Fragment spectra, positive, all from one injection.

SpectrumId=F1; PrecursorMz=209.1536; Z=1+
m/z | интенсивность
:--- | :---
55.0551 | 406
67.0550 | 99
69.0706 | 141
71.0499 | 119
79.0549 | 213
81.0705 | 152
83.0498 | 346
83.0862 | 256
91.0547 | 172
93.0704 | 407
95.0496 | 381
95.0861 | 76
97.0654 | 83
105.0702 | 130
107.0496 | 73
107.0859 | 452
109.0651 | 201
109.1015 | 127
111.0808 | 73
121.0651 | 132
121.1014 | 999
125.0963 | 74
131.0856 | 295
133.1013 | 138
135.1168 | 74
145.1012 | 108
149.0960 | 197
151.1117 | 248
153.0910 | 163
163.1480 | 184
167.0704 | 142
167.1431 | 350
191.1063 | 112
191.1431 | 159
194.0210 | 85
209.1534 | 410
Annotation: The ion is C13H21O2+. CE 27.5.
Annotated peaks: 55.0551 C4H7+; 67.0550 C5H7+; 69.0706 C5H9+; 71.0499 C4H7O+; 79.0549 C6H7+; 81.0705 C6H9+; 83.0498 C5H7O+; 83.0862 C6H11+; 91.0547 C7H7+; 93.0704 C7H9+; 95.0496 C6H7O+; 95.0861 C7H11+; 97.0654 C6H9O+; 105.0702 C8H9+; 107.0496 C7H7O+; 107.0859 C8H11+; 109.0651 C7H9O+; 109.1015 C8H13+; 111.0808 C7H11O+; 121.0651 C8H9O+; 121.1014 C9H13+; 125.0963 C8H13O+; 131.0856 C10H11+; 133.1013 C10H13+; 135.1168 C10H15+; 145.1012 C11H13+; 149.0960 C10H13O+; 151.1117 C10H15O+; 153.0910 C9H13O2+; 163.1480 C12H19+; 167.1431 C11H19O+; 191.1431 C13H19O+; 209.1534 C13H21O2+ (precursor)

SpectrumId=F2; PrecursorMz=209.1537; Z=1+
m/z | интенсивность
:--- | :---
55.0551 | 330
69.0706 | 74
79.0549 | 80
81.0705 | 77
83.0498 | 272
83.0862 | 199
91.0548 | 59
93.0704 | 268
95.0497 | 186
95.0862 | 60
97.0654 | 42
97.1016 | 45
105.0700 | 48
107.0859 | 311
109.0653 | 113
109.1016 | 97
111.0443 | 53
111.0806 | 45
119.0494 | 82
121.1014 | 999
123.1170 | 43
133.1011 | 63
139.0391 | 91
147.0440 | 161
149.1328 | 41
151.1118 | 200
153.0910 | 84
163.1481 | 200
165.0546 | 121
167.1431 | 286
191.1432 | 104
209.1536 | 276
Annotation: The ion is C13H21O2+. CE 27.5.
Annotated peaks: 55.0551 C4H7+; 69.0706 C5H9+; 79.0549 C6H7+; 81.0705 C6H9+; 83.0498 C5H7O+; 83.0862 C6H11+; 91.0548 C7H7+; 93.0704 C7H9+; 95.0497 C6H7O+; 95.0862 C7H11+; 97.0654 C6H9O+; 97.1016 C7H13+; 105.0700 C8H9+; 107.0859 C8H11+; 109.0653 C7H9O+; 109.1016 C8H13+; 111.0443 C6H7O2+; 111.0806 C7H11O+; 121.1014 C9H13+; 123.1170 C9H15+; 133.1011 C10H13+; 149.1328 C11H17+; 151.1118 C10H15O+; 153.0910 C9H13O2+; 163.1481 C12H19+; 167.1431 C11H19O+; 191.1432 C13H19O+; 209.1536 C13H21O2+ (precursor)

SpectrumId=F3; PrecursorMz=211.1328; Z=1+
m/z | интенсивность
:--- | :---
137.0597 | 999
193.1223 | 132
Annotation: The ion is C12H19O3+. Likely class: Phenols. CE 27.5.
Annotated peaks: 137.0597 C8H9O2+; 193.1223 C12H17O2+

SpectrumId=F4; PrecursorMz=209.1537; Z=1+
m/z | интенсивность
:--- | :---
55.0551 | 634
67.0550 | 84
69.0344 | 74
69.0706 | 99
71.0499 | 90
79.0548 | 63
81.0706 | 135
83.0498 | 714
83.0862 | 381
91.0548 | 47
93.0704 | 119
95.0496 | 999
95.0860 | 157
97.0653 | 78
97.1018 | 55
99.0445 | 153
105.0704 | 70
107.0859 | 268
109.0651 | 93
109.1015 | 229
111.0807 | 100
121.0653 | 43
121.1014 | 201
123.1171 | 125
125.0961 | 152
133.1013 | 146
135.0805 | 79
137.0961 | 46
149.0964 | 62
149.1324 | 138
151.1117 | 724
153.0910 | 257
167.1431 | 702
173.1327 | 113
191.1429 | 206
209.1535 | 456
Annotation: The ion is C13H21O2+. CE 27.5.
Annotated peaks: 55.0551 C4H7+; 67.0550 C5H7+; 69.0344 C4H5O+; 69.0706 C5H9+; 71.0499 C4H7O+; 79.0548 C6H7+; 81.0706 C6H9+; 83.0498 C5H7O+; 83.0862 C6H11+; 91.0548 C7H7+; 93.0704 C7H9+; 95.0496 C6H7O+; 95.0860 C7H11+; 97.0653 C6H9O+; 97.1018 C7H13+; 99.0445 C5H7O2+; 105.0704 C8H9+; 107.0859 C8H11+; 109.0651 C7H9O+; 109.1015 C8H13+; 111.0807 C7H11O+; 121.0653 C8H9O+; 121.1014 C9H13+; 123.1171 C9H15+; 125.0961 C8H13O+; 133.1013 C10H13+; 135.0805 C9H11O+; 137.0961 C9H13O+; 149.0964 C10H13O+; 149.1324 C11H17+; 151.1117 C10H15O+; 153.0910 C9H13O2+; 167.1431 C11H19O+; 173.1327 C13H17+; 191.1429 C13H19O+; 209.1535 C13H21O2+ (precursor)

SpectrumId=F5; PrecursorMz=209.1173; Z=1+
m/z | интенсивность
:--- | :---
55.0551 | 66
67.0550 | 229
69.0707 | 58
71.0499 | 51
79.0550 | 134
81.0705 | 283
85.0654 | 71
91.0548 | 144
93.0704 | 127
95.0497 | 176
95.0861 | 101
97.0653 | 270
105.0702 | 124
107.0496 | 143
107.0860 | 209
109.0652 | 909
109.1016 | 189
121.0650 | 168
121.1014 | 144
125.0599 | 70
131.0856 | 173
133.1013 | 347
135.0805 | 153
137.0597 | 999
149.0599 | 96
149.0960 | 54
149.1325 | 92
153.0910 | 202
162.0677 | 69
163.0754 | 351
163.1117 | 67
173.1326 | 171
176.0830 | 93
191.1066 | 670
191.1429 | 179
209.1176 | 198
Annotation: C12H17O3+; most likely C12H16O3 as [M+H]+. No structure assigned. CE 27.5.
Annotated peaks: 55.0551 C4H7+; 67.0550 C5H7+; 69.0707 C5H9+; 71.0499 C4H7O+; 79.0550 C6H7+; 81.0705 C6H9+; 85.0654 C5H9O+; 91.0548 C7H7+; 93.0704 C7H9+; 95.0497 C6H7O+; 95.0861 C7H11+; 97.0653 C6H9O+; 105.0702 C8H9+; 107.0496 C7H7O+; 107.0860 C8H11+; 109.0652 C7H9O+; 109.1016 C8H13+; 121.0650 C8H9O+; 121.1014 C9H13+; 125.0599 C7H9O2+; 131.0856 C10H11+; 133.1013 C10H13+; 135.0805 C9H11O+; 137.0597 C8H9O2+; 149.0599 C9H9O2+; 149.0960 C10H13O+; 153.0910 C9H13O2+; 163.0754 C10H11O2+; 163.1117 C11H15O+; 191.1066 C12H15O2+; 209.1176 C12H17O3+ (precursor)

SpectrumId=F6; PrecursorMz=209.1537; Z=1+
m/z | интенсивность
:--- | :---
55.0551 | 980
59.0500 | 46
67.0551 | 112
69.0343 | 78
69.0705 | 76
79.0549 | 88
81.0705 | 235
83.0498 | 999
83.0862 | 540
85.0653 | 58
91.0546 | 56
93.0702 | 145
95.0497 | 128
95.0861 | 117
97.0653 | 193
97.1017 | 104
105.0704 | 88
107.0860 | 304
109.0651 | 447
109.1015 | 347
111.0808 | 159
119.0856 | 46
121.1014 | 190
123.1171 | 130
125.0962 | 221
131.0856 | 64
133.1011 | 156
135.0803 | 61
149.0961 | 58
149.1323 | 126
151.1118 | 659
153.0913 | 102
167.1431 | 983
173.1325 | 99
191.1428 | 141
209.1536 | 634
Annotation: The ion is C13H21O2+. CE 27.5.
Annotated peaks: 55.0551 C4H7+; 59.0500 C3H7O+; 67.0551 C5H7+; 69.0343 C4H5O+; 69.0705 C5H9+; 79.0549 C6H7+; 81.0705 C6H9+; 83.0498 C5H7O+; 83.0862 C6H11+; 85.0653 C5H9O+; 91.0546 C7H7+; 93.0702 C7H9+; 95.0497 C6H7O+; 95.0861 C7H11+; 97.0653 C6H9O+; 97.1017 C7H13+; 105.0704 C8H9+; 107.0860 C8H11+; 109.0651 C7H9O+; 109.1015 C8H13+; 111.0808 C7H11O+; 119.0856 C9H11+; 121.1014 C9H13+; 123.1171 C9H15+; 125.0962 C8H13O+; 131.0856 C10H11+; 133.1011 C10H13+; 135.0803 C9H11O+; 149.0961 C10H13O+; 149.1323 C11H17+; 151.1118 C10H15O+; 153.0913 C9H13O2+; 167.1431 C11H19O+; 173.1325 C13H17+; 191.1428 C13H19O+; 209.1536 C13H21O2+ (precursor)

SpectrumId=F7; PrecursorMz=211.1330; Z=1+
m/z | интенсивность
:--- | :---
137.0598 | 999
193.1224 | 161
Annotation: The ion is C12H19O3+. Likely class: Phenols. CE 27.5.
Annotated peaks: 137.0598 C8H9O2+; 193.1224 C12H17O2+

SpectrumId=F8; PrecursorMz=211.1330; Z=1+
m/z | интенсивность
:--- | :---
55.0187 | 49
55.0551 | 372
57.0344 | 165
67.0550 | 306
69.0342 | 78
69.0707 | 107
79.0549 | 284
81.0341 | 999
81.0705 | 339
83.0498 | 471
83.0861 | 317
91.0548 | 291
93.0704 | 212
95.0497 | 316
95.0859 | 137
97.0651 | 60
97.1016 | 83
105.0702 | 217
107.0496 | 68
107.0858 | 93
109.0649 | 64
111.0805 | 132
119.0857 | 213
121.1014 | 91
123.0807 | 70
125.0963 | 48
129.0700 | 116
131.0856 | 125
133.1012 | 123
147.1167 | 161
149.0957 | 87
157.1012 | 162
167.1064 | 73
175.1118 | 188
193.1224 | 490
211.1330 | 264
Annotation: The ion is C12H19O3+. CE 27.5.
Candidates for C12H18O3 [M+H]+, with the chance of each: 2-furan-octanoic acid, O=C(O)CCCCCCCc1ccco1, p=47%; something else, p=53%
Annotated peaks: 55.0187 C3H3O+; 55.0551 C4H7+; 57.0344 C3H5O+; 67.0550 C5H7+; 69.0342 C4H5O+; 69.0707 C5H9+; 79.0549 C6H7+; 81.0341 C5H5O+; 81.0705 C6H9+; 83.0498 C5H7O+; 83.0861 C6H11+; 91.0548 C7H7+; 93.0704 C7H9+; 95.0497 C6H7O+; 95.0859 C7H11+; 97.0651 C6H9O+; 97.1016 C7H13+; 105.0702 C8H9+; 107.0496 C7H7O+; 107.0858 C8H11+; 109.0649 C7H9O+; 111.0805 C7H11O+; 119.0857 C9H11+; 121.1014 C9H13+; 123.0807 C8H11O+; 125.0963 C8H13O+; 129.0700 C10H9+; 131.0856 C10H11+; 133.1012 C10H13+; 147.1167 C11H15+; 149.0957 C10H13O+; 157.1012 C12H13+; 167.1064 C10H15O2+; 175.1118 C12H15O+; 193.1224 C12H17O2+; 211.1330 C12H19O3+ (precursor)

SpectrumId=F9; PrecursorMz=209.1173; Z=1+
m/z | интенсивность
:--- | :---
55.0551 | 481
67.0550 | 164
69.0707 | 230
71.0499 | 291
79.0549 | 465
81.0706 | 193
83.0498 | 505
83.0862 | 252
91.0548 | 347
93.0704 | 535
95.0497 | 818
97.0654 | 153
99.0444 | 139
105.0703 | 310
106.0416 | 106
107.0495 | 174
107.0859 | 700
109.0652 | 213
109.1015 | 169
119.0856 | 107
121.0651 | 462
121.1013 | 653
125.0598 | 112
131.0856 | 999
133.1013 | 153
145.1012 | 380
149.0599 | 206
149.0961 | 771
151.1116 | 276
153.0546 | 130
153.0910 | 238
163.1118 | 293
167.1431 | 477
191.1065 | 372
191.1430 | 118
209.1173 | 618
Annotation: The ion is C12H17O3+. CE 27.5.
Annotated peaks: 55.0551 C4H7+; 67.0550 C5H7+; 69.0707 C5H9+; 71.0499 C4H7O+; 79.0549 C6H7+; 81.0706 C6H9+; 83.0498 C5H7O+; 83.0862 C6H11+; 91.0548 C7H7+; 93.0704 C7H9+; 95.0497 C6H7O+; 97.0654 C6H9O+; 99.0444 C5H7O2+; 105.0703 C8H9+; 106.0416 C7H6O+•; 107.0495 C7H7O+; 107.0859 C8H11+; 109.0652 C7H9O+; 109.1015 C8H13+; 119.0856 C9H11+; 121.0651 C8H9O+; 121.1013 C9H13+; 125.0598 C7H9O2+; 131.0856 C10H11+; 133.1013 C10H13+; 145.1012 C11H13+; 149.0599 C9H9O2+; 149.0961 C10H13O+; 151.1116 C10H15O+; 153.0546 C8H9O3+; 153.0910 C9H13O2+; 163.1118 C11H15O+; 191.1065 C12H15O2+; 209.1173 C12H17O3+ (precursor)

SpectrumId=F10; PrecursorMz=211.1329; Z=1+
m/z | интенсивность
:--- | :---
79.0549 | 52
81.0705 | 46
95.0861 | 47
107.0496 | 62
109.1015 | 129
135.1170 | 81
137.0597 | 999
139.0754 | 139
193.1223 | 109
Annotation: The ion is C12H19O3+. Likely class: Phenols. CE 27.5.
Annotated peaks: 79.0549 C6H7+; 81.0705 C6H9+; 95.0861 C7H11+; 107.0496 C7H7O+; 109.1015 C8H13+; 135.1170 C10H15+; 137.0597 C8H9O2+; 139.0754 C8H11O2+; 193.1223 C12H17O2+

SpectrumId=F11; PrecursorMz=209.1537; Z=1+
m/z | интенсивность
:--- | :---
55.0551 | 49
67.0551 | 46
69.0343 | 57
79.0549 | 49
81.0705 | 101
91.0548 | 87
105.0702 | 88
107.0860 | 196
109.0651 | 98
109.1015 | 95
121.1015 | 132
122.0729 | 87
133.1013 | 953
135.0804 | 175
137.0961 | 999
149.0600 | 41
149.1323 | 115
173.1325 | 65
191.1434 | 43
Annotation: The ion is C13H21O2+. CE 27.5.
Annotated peaks: 55.0551 C4H7+; 67.0551 C5H7+; 69.0343 C4H5O+; 79.0549 C6H7+; 81.0705 C6H9+; 91.0548 C7H7+; 105.0702 C8H9+; 107.0860 C8H11+; 109.0651 C7H9O+; 109.1015 C8H13+; 121.1015 C9H13+; 133.1013 C10H13+; 135.0804 C9H11O+; 137.0961 C9H13O+; 149.1323 C11H17+; 173.1325 C13H17+; 191.1434 C13H19O+

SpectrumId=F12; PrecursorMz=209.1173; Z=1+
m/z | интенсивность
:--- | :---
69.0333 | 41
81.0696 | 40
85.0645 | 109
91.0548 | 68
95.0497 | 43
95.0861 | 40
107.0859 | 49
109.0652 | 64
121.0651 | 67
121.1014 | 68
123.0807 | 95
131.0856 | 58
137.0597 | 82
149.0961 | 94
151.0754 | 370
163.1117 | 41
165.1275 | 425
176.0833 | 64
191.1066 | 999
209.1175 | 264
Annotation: The ion is C12H17O3+. CE 27.5.
Annotated peaks: 69.0333 C4H5O+; 81.0696 C6H9+; 85.0645 C5H9O+; 91.0548 C7H7+; 95.0497 C6H7O+; 95.0861 C7H11+; 107.0859 C8H11+; 109.0652 C7H9O+; 121.0651 C8H9O+; 121.1014 C9H13+; 123.0807 C8H11O+; 131.0856 C10H11+; 137.0597 C8H9O2+; 149.0961 C10H13O+; 151.0754 C9H11O2+; 163.1117 C11H15O+; 165.1275 C11H17O+; 191.1066 C12H15O2+; 209.1175 C12H17O3+ (precursor)

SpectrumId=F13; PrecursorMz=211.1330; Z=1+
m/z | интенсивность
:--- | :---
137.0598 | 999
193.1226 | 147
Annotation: The ion is C12H19O3+. Likely class: Phenols. CE 27.5.
Annotated peaks: 137.0598 C8H9O2+; 193.1226 C12H17O2+

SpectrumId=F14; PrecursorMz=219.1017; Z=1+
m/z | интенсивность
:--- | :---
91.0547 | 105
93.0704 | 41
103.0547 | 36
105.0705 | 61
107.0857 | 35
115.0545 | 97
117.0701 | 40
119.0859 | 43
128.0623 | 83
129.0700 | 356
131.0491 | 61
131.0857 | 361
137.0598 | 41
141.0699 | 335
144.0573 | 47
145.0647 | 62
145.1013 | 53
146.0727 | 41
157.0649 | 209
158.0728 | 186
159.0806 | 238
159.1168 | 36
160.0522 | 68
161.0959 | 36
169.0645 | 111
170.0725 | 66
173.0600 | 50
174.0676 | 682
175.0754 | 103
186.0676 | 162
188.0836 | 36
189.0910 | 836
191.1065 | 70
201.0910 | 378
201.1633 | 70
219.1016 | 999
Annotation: The ion is C13H15O3+. CE 27.5.
Annotated peaks: 91.0547 C7H7+; 93.0704 C7H9+; 103.0547 C8H7+; 105.0705 C8H9+; 107.0857 C8H11+; 115.0545 C9H7+; 117.0701 C9H9+; 119.0859 C9H11+; 129.0700 C10H9+; 131.0491 C9H7O+; 131.0857 C10H11+; 137.0598 C8H9O2+; 141.0699 C11H9+; 145.0647 C10H9O+; 145.1013 C11H13+; 157.0649 C11H9O+; 158.0728 C11H10O+•; 159.0806 C11H11O+; 161.0959 C11H13O+; 169.0645 C12H9O+; 173.0600 C11H9O2+; 174.0676 C11H10O2+•; 175.0754 C11H11O2+; 186.0676 C12H10O2+•; 189.0910 C12H13O2+; 191.1065 C12H15O2+; 201.0910 C13H13O2+; 219.1016 C13H15O3+ (precursor)

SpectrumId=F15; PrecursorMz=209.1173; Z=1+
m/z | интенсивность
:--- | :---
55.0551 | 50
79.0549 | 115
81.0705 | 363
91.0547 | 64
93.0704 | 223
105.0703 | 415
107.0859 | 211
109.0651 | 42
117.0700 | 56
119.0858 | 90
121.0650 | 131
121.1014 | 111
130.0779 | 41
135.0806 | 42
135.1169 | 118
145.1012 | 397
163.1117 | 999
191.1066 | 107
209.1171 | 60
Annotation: The ion is C12H17O3+. CE 27.5.
Annotated peaks: 55.0551 C4H7+; 79.0549 C6H7+; 81.0705 C6H9+; 91.0547 C7H7+; 93.0704 C7H9+; 105.0703 C8H9+; 107.0859 C8H11+; 109.0651 C7H9O+; 117.0700 C9H9+; 119.0858 C9H11+; 121.0650 C8H9O+; 121.1014 C9H13+; 135.0806 C9H11O+; 135.1169 C10H15+; 145.1012 C11H13+; 163.1117 C11H15O+; 191.1066 C12H15O2+; 209.1171 C12H17O3+ (precursor)

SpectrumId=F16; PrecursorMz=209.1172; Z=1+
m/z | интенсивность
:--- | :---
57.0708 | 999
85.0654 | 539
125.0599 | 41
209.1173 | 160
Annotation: C12H17O3+; most likely C12H16O3 as [M+H]+. No structure assigned. CE 27.5.
Annotated peaks: 57.0708 C4H9+; 85.0654 C5H9O+; 125.0599 C7H9O2+; 209.1173 C12H17O3+ (precursor)

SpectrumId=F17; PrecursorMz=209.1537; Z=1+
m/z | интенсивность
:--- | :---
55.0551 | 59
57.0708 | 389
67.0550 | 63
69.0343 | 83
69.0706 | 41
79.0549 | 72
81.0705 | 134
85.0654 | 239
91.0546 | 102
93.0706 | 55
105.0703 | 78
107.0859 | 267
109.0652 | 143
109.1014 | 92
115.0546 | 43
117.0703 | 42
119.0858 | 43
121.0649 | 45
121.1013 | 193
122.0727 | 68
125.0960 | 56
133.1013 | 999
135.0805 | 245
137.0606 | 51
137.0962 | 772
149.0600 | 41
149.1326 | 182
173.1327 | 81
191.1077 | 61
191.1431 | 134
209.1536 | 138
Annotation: The ion is C13H21O2+. CE 27.5.
Candidates for C13H20O2 [M+H]+, with the chance of each: CC1=CC(=O)CC(C)(C)C1C=CC(C)O, p=35%; something else, p=65%
Annotated peaks: 55.0551 C4H7+; 57.0708 C4H9+; 67.0550 C5H7+; 69.0343 C4H5O+; 69.0706 C5H9+; 79.0549 C6H7+; 81.0705 C6H9+; 85.0654 C5H9O+; 91.0546 C7H7+; 93.0706 C7H9+; 105.0703 C8H9+; 107.0859 C8H11+; 109.0652 C7H9O+; 109.1014 C8H13+; 119.0858 C9H11+; 121.0649 C8H9O+; 121.1013 C9H13+; 125.0960 C8H13O+; 133.1013 C10H13+; 135.0805 C9H11O+; 137.0606 C8H9O2+; 137.0962 C9H13O+; 149.1326 C11H17+; 173.1327 C13H17+; 191.1431 C13H19O+; 209.1536 C13H21O2+ (precursor)

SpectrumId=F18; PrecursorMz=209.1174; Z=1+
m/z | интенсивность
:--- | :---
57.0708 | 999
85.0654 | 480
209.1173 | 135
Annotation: C12H17O3+; most likely C12H16O3 as [M+H]+. No structure assigned. CE 27.5.
Annotated peaks: 57.0708 C4H9+; 85.0654 C5H9O+; 209.1173 C12H17O3+ (precursor)

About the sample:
Source given for the study: Ardisia japonica
Mass spectrometer: Q Exactive
Title: Reference metabolome of Ardisia japonica, several tissues, redundant spectra removed
